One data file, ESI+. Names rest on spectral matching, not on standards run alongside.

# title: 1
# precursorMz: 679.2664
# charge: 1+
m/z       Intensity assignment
84.045    172       C4H6NO+
126.055   311       C6H8NO2+
138.055   999       C7H8NO2+
144.066   235       C6H10NO3+
148.061   315       C5H10NO4+ from *NC(CCC(=O)O)C(=O)O
168.066   425       C8H10NO3+
186.076   306       C8H12NO4+
204.087   452       C8H14NO5+ HexNAc oxonium
301.140   76        C13H21N2O6+
329.135   193
Result: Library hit: (NAG)(anNAM)-Ae; C27H42N4O16; [M+H]+; CC(=O)NC1C(OC2C3COC(O3)C(NC(C)=O)C2OC(C)C(=O)NC(C)C(=O)NC(CCC(=O)O)C(=O)O)OC(CO)C(O)C1O. It comes off at 1.6 min.

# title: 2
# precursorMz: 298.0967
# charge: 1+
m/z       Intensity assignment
70.066    167       C4H8N+
72.081    86        C4H10N+
84.081    175       C5H10N+
86.097    93        C5H12N+
110.071   146       C5H8N3+ (loss of C6H8N2O3S)
116.071   68        C5H10NO2+ (loss of C6H6N4OS)
117.055   56        C5H9O3+ (loss of C6H7N5S)
120.081   123       C8H10N+ (loss of C3H6N4O3S)
156.077   76        C6H10N3O2+ (loss of C5H6N2OS)
182.050   999       C6H8N5S+ (loss of C5H8O3)
Result: C11H16N5O3S+; most likely C11H15N5O3S as [M+H]+. No structure assigned. It comes off at 1.9 min.

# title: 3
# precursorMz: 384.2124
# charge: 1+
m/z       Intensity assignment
70.066    879       C4H8N+
72.081    789       C4H10N+
84.045    379       C4H6NO+
84.081    999       C5H10N+
86.097    837       C5H12N+
110.072   296       C5H8N3+
116.071   364       C5H10NO2+
129.103   302       C6H13N2O+
159.113   409       C7H15N2O2+
384.213   707       C18H30N3O6+ precursor
Result: Composition C18H30N3O6+; not identified further. Another ion of the same compound would help confirm this. It comes off at 1.9 min.

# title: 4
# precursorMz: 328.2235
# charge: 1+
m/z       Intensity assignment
70.066    999       C4H8N+
72.081    198       C4H10N+
86.097    201       C5H12N+
136.076   182       C8H10NO+ (loss of C8H20N2O3)
148.112   163       C10H14N+ (loss of C6H16N2O4)
169.134   454       C9H17N2O+ (loss of C7H13NO3)
197.129   236       C10H17N2O2+ (loss of C6H13NO2)
215.140   480       C10H19N2O3+ (loss of C6H11NO)
227.129   181       C12H19O4+ (loss of C4H11N3)
328.223   241       C16H30N3O4+ precursor
Result: C16H30N3O4+; most likely C16H29N3O4 as [M+H]+. No structure assigned. It comes off at 2.0 min.

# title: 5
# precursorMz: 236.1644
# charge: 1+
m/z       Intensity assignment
55.055    79        C4H7+ (loss of C10H15NO2)
59.050    37        C3H7O+ (loss of C11H15NO)
83.049    52        C5H7O+ (loss of C9H15NO)
84.081    59        C5H10N+ (loss of C9H12O2)
86.096    30        C5H12N+ (loss of C9H10O2)
101.060   153       C5H9O2+ (loss of C9H13N)
136.112   418       C9H14N+ (loss of C5H8O2)
137.115   36
217.061   113
236.165   999       C14H22NO2+ precursor
Result: Composition C14H22NO2+; not identified further. It comes off at 2.1 min.

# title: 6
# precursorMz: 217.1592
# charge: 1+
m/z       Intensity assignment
119.086   966       C9H11+ (loss of C6H10O)
133.101   529       C10H13+ (loss of C5H8O)
145.101   212       C11H13+ (loss of C4H8O)
153.091   166
173.132   999       C13H17+ (loss of C2H4O)
174.136   170
180.139   264
198.149   263
199.148   214       C15H19+ (loss of H2O)
217.159   648       C15H21O+ precursor
Result: Composition C15H21O+; not identified further. It comes off at 2.2 min.

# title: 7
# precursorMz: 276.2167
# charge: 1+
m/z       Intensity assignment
67.055    61        C5H7+
81.070    154       C6H9+ (loss of C8H21NO4)
101.060   127       C5H9O2+ (loss of C9H21NO2)
118.086   65        C5H12NO2+ (loss of C9H18O2)
141.128   78        C9H17O+ (loss of C5H13NO3)
174.113   131       C8H16NO3+ (loss of C6H14O)
240.159   100
258.206   451       C14H28NO3+ (loss of H2O)
259.210   76
276.217   999       C14H30NO4+ precursor
Result: C14H30NO4+; most likely C14H29NO4 as [M+H]+. No structure assigned. It comes off at 2.3 min.

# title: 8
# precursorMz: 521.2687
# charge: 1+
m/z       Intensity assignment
70.066    368       C4H8N+
72.081    304       C4H10N+
86.097    999       C5H12N+
120.081   536       C8H10N+
133.061   299       C4H9N2O3+
143.118   259       C7H15N2O+
191.118   279       C11H15N2O+
219.113   259       C12H15N2O2+
276.134   359       C14H18N3O3+
361.221   184
Result: C24H37N6O7+; most likely C24H36N6O7 as [M+H]+. No structure assigned. Likely class: Polypeptides. It comes off at 2.3 min.
Possible structures for C24H36N6O7 [M+H]+ (probability): CCC(C)C(NC(=O)CNC(=O)C(Cc1ccccc1)NC(=O)C(C)N)C(=O)NC(CC(N)=O)C(=O)O, p=45%; other, p=55%

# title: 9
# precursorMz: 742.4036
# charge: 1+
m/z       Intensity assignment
70.066    999       C4H8N+
72.081    296       C4H10N+
86.097    254       C5H12N+
169.134   714       C9H17N2O+
171.113   154       C8H15N2O2+
197.129   693       C10H17N2O2+
217.082   144
245.077   231
296.196   238
342.130   245
Result: C33H56N7O12+; most likely C33H55N7O12 as [M+H]+. No structure assigned. It comes off at 2.6 min.

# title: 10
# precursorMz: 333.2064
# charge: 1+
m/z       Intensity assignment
137.096   155       C9H13O+ (loss of C11H16O3)
149.060   628       C9H9O2+ (loss of C11H20O2)
241.195   295       C18H25+ (loss of C2H4O4)
251.181   206       C19H23+ (loss of CH6O4)
269.190   999       C19H25O+ (loss of CH2O2 + H2O)
270.193   230
287.200   603       C19H27O2+ (loss of CH2O2)
288.203   176
315.196   622       C20H27O3+ (loss of H2O)
333.207   224       C20H29O4+ precursor
Result: Composition C20H29O4+; not identified further. It comes off at 2.7 min.

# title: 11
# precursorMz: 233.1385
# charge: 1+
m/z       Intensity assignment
91.054    140       C7H7+ (loss of C4H14O5)
107.086   144       C8H11+ (loss of C3H10O5)
109.101   294       C8H13+ (loss of C3H8O5)
133.101   999       C10H13+ (loss of CH8O5)
151.112   701       C10H15O+ (loss of CH6O4)
161.097   138       C11H13O+ (loss of H8O4)
169.122   134       C10H17O2+ (loss of CH2O2 + H2O)
179.107   286       C11H15O2+ (loss of 3 H2O)
197.117   129       C11H17O3+ (loss of 2 H2O)
215.128   521       C11H19O4+ (loss of H2O)
Result: C11H21O5+; most likely C11H20O5 as [M+H]+. No structure assigned. It comes off at 2.7 min.
Possible structures for C11H20O5 [M+H]+ (probability): 3-hydroxyundecanedioic acid, O=C(O)CCCCCCCC(O)CC(=O)O, p=45%; other, p=55%

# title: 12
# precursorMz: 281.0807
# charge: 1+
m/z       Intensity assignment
107.049   999       C7H7O+ (loss of C10H6O3)
133.065   356       C9H9O+ (loss of C8H4O3)
145.065   176       C10H9O+ (loss of C7H4O3)
161.060   334       C10H9O2+ (loss of C7H4O2)
187.076   330
219.081   307       C16H11O+ (loss of CH2O3)
237.091   479       C16H13O2+ (loss of CO2)
239.107   141
263.070   397       C17H11O3+ (loss of H2O)
263.106   259
Result: Composition C17H13O4+; not identified further. It comes off at 2.7 min.

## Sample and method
Sample origin: Mus musculus
Acquired on: Q Exactive
Preparation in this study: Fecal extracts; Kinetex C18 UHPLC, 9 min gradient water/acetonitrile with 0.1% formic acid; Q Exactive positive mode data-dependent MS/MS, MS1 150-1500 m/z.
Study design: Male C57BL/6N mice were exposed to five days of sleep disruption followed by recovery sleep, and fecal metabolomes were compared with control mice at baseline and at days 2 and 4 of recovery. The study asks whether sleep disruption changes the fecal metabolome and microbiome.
Method: C18 UHPLC, Q Exactive, positive mode
Strain: C57BL/6N
Material: feces
Title: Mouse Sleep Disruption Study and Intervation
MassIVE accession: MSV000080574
